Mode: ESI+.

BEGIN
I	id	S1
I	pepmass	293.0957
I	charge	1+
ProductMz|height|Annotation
132.0645|1.000|C5H10NO3+
160.0612|0.324|C9H8N2O+•
114.0506|0.269|
102.0515|0.139|
101.0533|0.059|
115.0531|0.057|
142.0481|0.042|C6H8NO3+
161.1060|0.042|
116.0618|0.031|
133.9697|0.029|
131.9642|0.026|
247.0825|0.025|
280.8265|0.024|
END
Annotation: EDTA, O=C(O)CN(CCN(CC(=O)O)CC(=O)O)CC(=O)O; C10H16N2O8, [M+H]+. No standard was run. Class: Carboxylic acids and derivatives. RT 4.7 min.
Structure candidates for C10H16N2O8 [M+H]+, most likely first: EDTA, O=C(O)CN(CCN(CC(=O)O)CC(=O)O)CC(=O)O 0.93; other 0.07

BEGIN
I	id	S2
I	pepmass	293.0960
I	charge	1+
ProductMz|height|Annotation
132.0655|1.000|C5H10NO3+
114.0550|0.434|C5H8NO2+
160.0609|0.394|C6H10NO4+ from *CCN(CC(=O)O)CC(=O)O
102.0511|0.290|
293.0976|0.183|C10H17N2O8+ precursor
101.0538|0.149|
133.0746|0.085|C8H9N2+
115.9704|0.051|
291.1722|0.051|
104.0623|0.050|
103.0406|0.048|
147.8673|0.048|
86.0531|0.042|
88.0346|0.041|
265.1967|0.037|
130.0519|0.031|
247.0936|0.026|
115.8848|0.024|
277.2004|0.024|
END
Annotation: EDTA, O=C(O)CN(CCN(CC(=O)O)CC(=O)O)CC(=O)O; C10H16N2O8, [M+H]+. No standard was run. Class: Carboxylic acids and derivatives. RT 4.8 min.
Structure candidates for C10H16N2O8 [M+H]+, most likely first: EDTA, O=C(O)CN(CCN(CC(=O)O)CC(=O)O)CC(=O)O 0.91; other 0.09

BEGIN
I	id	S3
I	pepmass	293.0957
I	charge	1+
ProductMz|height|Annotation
132.0655|1.000|C5H10NO3+
160.0597|0.473|C6H10NO4+ from *CCN(CC(=O)O)CC(=O)O
102.0507|0.367|
114.0562|0.355|
101.0560|0.154|
105.0526|0.050|
120.0935|0.042|
134.0319|0.040|
105.0030|0.039|
181.0460|0.039|
103.1434|0.036|
103.0529|0.035|
128.0427|0.035|
178.1079|0.035|
248.1021|0.034|
121.0985|0.032|
131.8824|0.022|
END
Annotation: EDTA, O=C(O)CN(CCN(CC(=O)O)CC(=O)O)CC(=O)O; C10H16N2O8, [M+H]+. No standard was run. Class: Carboxylic acids and derivatives. RT 4.8 min.
Structure candidates for C10H16N2O8 [M+H]+, most likely first: EDTA, O=C(O)CN(CCN(CC(=O)O)CC(=O)O)CC(=O)O 0.91; other 0.09

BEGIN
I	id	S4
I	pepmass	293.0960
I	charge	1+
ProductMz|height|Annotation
132.0638|1.000|C5H10NO3+
293.0982|0.424|C10H17N2O8+ precursor
160.0631|0.396|C9H8N2O+•
114.0516|0.339|
102.0515|0.211|
101.0592|0.116|C5H9O2+
86.0565|0.080|
133.9722|0.052|C2NO6+
120.0704|0.043|
103.0446|0.041|
133.0683|0.039|
104.9977|0.038|
113.0046|0.037|
107.0546|0.032|
161.0559|0.031|
115.9529|0.030|
121.1031|0.027|
123.0255|0.027|
273.1213|0.027|
274.1439|0.024|
END
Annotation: EDTA, O=C(O)CN(CCN(CC(=O)O)CC(=O)O)CC(=O)O; C10H16N2O8, [M+H]+. No standard was run. Class: Carboxylic acids and derivatives. RT 4.9 min.
Structure candidates for C10H16N2O8 [M+H]+, most likely first: EDTA, O=C(O)CN(CCN(CC(=O)O)CC(=O)O)CC(=O)O 0.91; other 0.09

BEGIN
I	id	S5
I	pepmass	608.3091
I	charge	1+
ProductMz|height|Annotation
415.2522|1.000|C18H39O10+
416.2535|0.230|
608.3089|0.180|C24H50NO16+ precursor
417.2549|0.030|
315.0808|0.026|
371.2174|0.025|
327.1926|0.020|
END
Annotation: Ion C24H50NO16+, likely [M+NH4]+ of C24H46O16; structure open. RT 5.5 min.
Structure candidates for C24H46O16 [M+NH4]+, most likely first: O=C(O)C1OC(OCCOCCOCCOCCOCCOCCOCCOCCOCCO)C(O)C(O)C1O (in silico) 0.19; other 0.81

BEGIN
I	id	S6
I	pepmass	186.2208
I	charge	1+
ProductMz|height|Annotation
130.1571|1.000|C8H20N+
128.1387|0.133|
131.1524|0.133|
186.2191|0.103|C12H28N+ precursor
99.0558|0.100|
91.0481|0.058|
180.1022|0.051|
END
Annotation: Ion formula C12H28N+; adduct and structure open. Class: Organonitrogen compounds. RT 7.1 min.

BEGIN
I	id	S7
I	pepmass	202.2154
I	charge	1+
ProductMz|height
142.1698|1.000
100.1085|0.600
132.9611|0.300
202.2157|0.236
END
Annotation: Ion formula C12H28NO+; adduct and structure open. RT 7.4 min.

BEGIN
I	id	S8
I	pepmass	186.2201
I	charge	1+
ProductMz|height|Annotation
130.1596|1.000|C8H20N+
131.1546|0.269|
128.1330|0.132|
130.8533|0.021|
END
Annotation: Ion formula C12H28N+; adduct and structure open. Class: Organonitrogen compounds. RT 7.4 min.

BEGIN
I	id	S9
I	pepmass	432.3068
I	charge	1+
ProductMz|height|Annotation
414.3009|1.000|C26H40NO3+
339.2668|0.381|C24H35O+
107.0788|0.222|
415.3240|0.168|
321.2495|0.141|
109.0997|0.128|C8H13+
353.6880|0.108|
105.0748|0.106|
291.2029|0.097|
321.1292|0.087|
353.2220|0.087|
390.0138|0.083|
132.1001|0.077|C6H14NO2+
283.0889|0.077|
416.2912|0.072|
357.2762|0.068|C24H37O2+
100.0120|0.066|
397.2987|0.066|
413.3234|0.066|
340.2403|0.060|
416.1884|0.060|
332.2106|0.052|
358.2294|0.050|
417.2321|0.048|
291.0695|0.046|
345.9985|0.046|
142.1073|0.043|
290.1764|0.041|
415.0049|0.041|
396.0849|0.037|
300.2889|0.033|
396.3333|0.031|
413.0290|0.031|
339.8226|0.029|
341.0497|0.027|
171.8230|0.023|
END
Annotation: Ion formula C26H42NO4+; adduct and structure open. RT 8.4 min.

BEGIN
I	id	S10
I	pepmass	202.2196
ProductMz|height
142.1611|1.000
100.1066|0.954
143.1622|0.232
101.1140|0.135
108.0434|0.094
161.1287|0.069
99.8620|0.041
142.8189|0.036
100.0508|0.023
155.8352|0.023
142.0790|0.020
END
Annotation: Unassigned. RT 9.7 min.

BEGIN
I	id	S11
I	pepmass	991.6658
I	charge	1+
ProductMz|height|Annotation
496.3351|1.000|
991.6569|0.478|C48H101N2O14P2+ precursor
497.3414|0.469|
104.1059|0.464|C5H14NO+
498.3350|0.150|
518.3242|0.077|
478.3348|0.068|
459.2388|0.046|
184.0975|0.041|
479.3372|0.039|
599.4333|0.039|
519.3424|0.037|
105.1007|0.036|
298.0542|0.035|
510.3376|0.035|
567.9973|0.035|
586.2080|0.035|
509.3163|0.035|
757.9221|0.033|
329.1094|0.032|
111.1123|0.031|
648.2571|0.031|
335.1727|0.030|
368.0224|0.030|
460.2498|0.029|
346.0249|0.028|
929.6105|0.028|
679.2375|0.027|
687.0281|0.027|
399.1588|0.026|
616.0416|0.025|
635.4280|0.025|
389.9669|0.024|
511.3497|0.024|
534.2856|0.024|
538.9554|0.024|
END
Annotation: Ion formula C48H101N2O14P2+; adduct and structure open. Class: Glycerophospholipids. RT 9.9 min.

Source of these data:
Sample origin: Homo sapiens
MS platform: micrOTOF-Q II
Study design: Metabolomics and lipidomics of cells infected with SARS-CoV-2 to find biomarkers of the inflammatory condition.
Run details: method: HPLC-MS, micrOTOF-Q II
Study: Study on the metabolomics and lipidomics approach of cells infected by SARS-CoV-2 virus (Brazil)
